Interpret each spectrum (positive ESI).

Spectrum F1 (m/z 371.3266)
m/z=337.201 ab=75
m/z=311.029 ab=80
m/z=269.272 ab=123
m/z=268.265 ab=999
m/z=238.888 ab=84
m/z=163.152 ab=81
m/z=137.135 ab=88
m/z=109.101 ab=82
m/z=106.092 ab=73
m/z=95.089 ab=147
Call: Composition C21H43N2O3+; not identified further. Observed at 6.0 min.
Peak formulas, by exact mass: 268.265: C17H34NO+; 109.101: C8H13+

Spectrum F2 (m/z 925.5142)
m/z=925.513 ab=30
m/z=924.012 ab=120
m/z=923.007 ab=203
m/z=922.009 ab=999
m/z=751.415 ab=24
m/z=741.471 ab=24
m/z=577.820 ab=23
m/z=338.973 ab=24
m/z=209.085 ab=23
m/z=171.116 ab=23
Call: Unassigned. Observed at 6.3 min.

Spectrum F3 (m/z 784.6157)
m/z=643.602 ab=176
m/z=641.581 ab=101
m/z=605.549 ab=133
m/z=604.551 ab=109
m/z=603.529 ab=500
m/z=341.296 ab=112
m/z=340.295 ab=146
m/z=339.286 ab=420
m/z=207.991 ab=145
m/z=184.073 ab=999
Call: Precursor ion composition C45H87NO7P+; no structure assigned. Observed at 6.6 min.
Peak formulas, by exact mass: 643.602: C43H79O3+; 605.549: C39H73O4+; 339.286: C21H39O3+

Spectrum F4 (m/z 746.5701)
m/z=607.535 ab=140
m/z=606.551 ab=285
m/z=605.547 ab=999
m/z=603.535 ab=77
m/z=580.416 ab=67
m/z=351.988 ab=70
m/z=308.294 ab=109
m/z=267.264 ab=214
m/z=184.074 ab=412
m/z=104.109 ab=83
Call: Composition C41H81NO8P+; not identified further. Likely class: Glycerophospholipids. Observed at 6.7 min.
Peak formulas, by exact mass: 607.535: C35H76O5P+; 605.547: C39H73O4+; 603.535: C39H71O4+; 308.294: C20H38NO+

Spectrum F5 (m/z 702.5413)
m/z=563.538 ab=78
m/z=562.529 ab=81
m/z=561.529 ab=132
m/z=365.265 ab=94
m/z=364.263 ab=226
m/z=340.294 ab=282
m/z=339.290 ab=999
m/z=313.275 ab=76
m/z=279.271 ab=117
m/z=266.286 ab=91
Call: Likely formula C39H76NO7P ([M+H]+, ion C39H77NO7P+). Likely class: Glycerophospholipids. Observed at 7.1 min.
Peak formulas, by exact mass: 563.538: C37H71O3+; 562.529: C33H73NO3P+; 339.290: C21H39O3+

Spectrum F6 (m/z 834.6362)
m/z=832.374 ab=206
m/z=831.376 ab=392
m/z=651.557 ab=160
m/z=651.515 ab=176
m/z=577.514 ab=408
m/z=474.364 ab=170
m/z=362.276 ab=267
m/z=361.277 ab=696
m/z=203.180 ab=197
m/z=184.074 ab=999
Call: Formula only (level 4): ion C49H89NO7P+; adduct uncertain. Observed at 8.3 min.
Peak formulas, by exact mass: 203.180: C15H23+

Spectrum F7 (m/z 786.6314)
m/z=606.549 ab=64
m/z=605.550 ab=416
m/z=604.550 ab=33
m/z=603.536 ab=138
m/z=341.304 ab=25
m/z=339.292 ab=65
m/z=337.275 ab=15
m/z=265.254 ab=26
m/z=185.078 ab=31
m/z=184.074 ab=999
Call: Level 4: C45H89NO7P+. Observed at 8.6 min.
Peak formulas, by exact mass: 605.550: C39H73O4+; 603.536: C39H71O4+

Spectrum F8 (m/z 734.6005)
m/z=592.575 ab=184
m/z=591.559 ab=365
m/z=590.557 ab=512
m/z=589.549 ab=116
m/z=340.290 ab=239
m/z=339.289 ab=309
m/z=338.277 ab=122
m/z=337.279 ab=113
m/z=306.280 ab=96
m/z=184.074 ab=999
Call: [M+H]+ of PC O-33:0, C41H84NO7P (rule-based lipid annotation). Observed at 8.9 min.
Peak formulas, by exact mass: 590.557: C35H77NO3P+; 339.289: C21H39O3+; 306.280: C20H36NO+

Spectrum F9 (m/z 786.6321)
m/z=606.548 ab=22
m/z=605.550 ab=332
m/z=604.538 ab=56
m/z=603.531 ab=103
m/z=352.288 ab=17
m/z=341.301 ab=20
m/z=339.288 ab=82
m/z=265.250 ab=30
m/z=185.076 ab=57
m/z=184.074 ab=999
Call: Precursor ion composition C45H89NO7P+; no structure assigned. Observed at 9.1 min.
Peak formulas, by exact mass: 605.550: C39H73O4+; 603.531: C39H71O4+; 339.288: C21H39O3+

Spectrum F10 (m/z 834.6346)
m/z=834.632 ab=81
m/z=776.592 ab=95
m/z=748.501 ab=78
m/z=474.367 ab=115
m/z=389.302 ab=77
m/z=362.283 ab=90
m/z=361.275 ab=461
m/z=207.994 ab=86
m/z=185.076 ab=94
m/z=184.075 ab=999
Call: The ion is best explained as C49H89NO7P+. Observed at 9.4 min.
Peak formulas, by exact mass: 834.632: C49H89NO7P+ (precursor); 776.592: C46H83NO6P+ loss of C3H6O; 474.367: C26H53NO4P+; 389.302: C25H41O3+

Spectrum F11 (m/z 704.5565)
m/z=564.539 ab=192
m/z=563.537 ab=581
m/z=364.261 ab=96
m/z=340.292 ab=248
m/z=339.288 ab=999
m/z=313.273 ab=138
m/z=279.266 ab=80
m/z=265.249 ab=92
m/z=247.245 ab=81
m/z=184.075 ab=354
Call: Composition C39H79NO7P+; not identified further. Likely class: Glycerophospholipids. Observed at 9.5 min.
Peak formulas, by exact mass: 563.537: C37H71O3+; 339.288: C21H39O3+; 313.273: C19H37O3+; 279.266: C19H35O+

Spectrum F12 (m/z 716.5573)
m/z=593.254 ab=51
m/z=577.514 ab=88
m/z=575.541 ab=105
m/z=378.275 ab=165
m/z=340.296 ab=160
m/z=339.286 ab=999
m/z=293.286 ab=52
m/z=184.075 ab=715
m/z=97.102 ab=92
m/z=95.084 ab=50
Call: Composition C40H79NO7P+; not identified further. Likely class: Glycerophospholipids. Observed at 9.5 min.
Peak formulas, by exact mass: 575.541: C38H71O3+; 378.275: C19H41NO4P+; 339.286: C21H39O3+; 293.286: C20H37O+; 97.102: C7H13+; 95.084: C7H11+

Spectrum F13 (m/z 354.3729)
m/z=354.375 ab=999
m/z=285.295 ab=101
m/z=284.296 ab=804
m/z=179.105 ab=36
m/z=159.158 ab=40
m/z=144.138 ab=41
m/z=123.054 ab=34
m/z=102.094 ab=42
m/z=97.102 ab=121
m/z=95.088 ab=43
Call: Likely formula C23H47NO ([M+H]+, ion C23H48NO+). Observed at 10.2 min.
Candidates for C23H47NO [M+H]+, with the chance of each: 11% amylamine-C18:0, CCCCCCCCCCCCCCCCCC(=O)NCCCCC; 4% N-(3-methylbutyl)octadecanamide, CCCCCCCCCCCCCCCCCC(=O)NCCC(C)C; 3% N-pentan-3-yloctadecanamide, CCCCCCCCCCCCCCCCCC(=O)NC(CC)CC; 82% none of these
Peak formulas, by exact mass: 354.375: C23H48NO+ (precursor); 284.296: C18H38NO+ loss of C5H10; 144.138: C8H18NO+; 97.102: C7H13+

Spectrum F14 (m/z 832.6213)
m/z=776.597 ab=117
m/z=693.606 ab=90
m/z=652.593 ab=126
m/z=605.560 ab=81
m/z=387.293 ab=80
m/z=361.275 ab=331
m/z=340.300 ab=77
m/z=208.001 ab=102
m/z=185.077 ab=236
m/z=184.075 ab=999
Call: Formula only (level 4): ion C49H87NO7P+; adduct uncertain. Observed at 10.2 min.
Peak formulas, by exact mass: 776.597: C46H83NO6P+ loss of C3H4O; 361.275: C23H37O3+; 340.300: C24H38N+

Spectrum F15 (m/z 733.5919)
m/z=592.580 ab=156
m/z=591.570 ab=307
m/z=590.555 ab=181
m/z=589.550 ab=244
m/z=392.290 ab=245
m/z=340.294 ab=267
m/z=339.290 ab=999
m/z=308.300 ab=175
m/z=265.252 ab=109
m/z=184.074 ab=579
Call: No annotation. Observed at 10.2 min.

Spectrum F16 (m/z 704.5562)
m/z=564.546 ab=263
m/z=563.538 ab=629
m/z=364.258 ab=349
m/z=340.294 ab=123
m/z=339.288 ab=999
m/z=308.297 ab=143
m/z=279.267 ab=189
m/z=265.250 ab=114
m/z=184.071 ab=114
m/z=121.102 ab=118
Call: Composition C39H79NO7P+; not identified further. Likely class: Glycerophospholipids. Observed at 10.4 min.
Peak formulas, by exact mass: 563.538: C37H71O3+; 364.258: C18H39NO4P+; 339.288: C21H39O3+; 279.267: C19H35O+; 265.250: C18H33O+; 121.102: C9H13+

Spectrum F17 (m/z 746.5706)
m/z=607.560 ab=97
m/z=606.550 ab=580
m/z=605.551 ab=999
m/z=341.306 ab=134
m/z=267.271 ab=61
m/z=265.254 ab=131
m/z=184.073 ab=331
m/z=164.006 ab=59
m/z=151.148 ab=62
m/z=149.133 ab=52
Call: Composition C41H81NO8P+; not identified further. Likely class: Glycerophospholipids. Observed at 11.9 min.
Peak formulas, by exact mass: 605.551: C39H73O4+; 341.306: C21H41O3+; 265.254: C18H33O+; 151.148: C11H19+; 149.133: C11H17+

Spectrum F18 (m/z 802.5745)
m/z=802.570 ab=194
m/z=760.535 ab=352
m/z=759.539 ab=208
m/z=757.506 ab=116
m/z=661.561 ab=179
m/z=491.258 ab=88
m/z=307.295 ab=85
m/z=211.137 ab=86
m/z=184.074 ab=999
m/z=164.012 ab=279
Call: The ion is best explained as C47H81NO7P+. Observed at 12.8 min.
Peak formulas, by exact mass: 802.570: C47H81NO7P+ (precursor); 491.258: C27H40O6P+

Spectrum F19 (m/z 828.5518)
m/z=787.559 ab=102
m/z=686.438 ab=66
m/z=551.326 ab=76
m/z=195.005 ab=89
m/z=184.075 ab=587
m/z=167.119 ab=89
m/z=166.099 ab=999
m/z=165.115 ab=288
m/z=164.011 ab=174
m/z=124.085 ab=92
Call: Level 3: PC 40:9 | C48H78NO8P | [M+H]+. Observed at 13.0 min.
Peak formulas, by exact mass: 551.326: C34H48O4P+; 195.005: C5H8O6P+; 164.011: C4H7NO4P+

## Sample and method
Source: Homo sapiens
Mass spectrometer: maXis
Sample metadata: blank injection
Extract: ethyl acetate and methanol
Method: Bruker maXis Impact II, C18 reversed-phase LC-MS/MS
Clinical group: cystic fibrosis
Material: sputum
Title: Longitudinal CF Sputum Samples
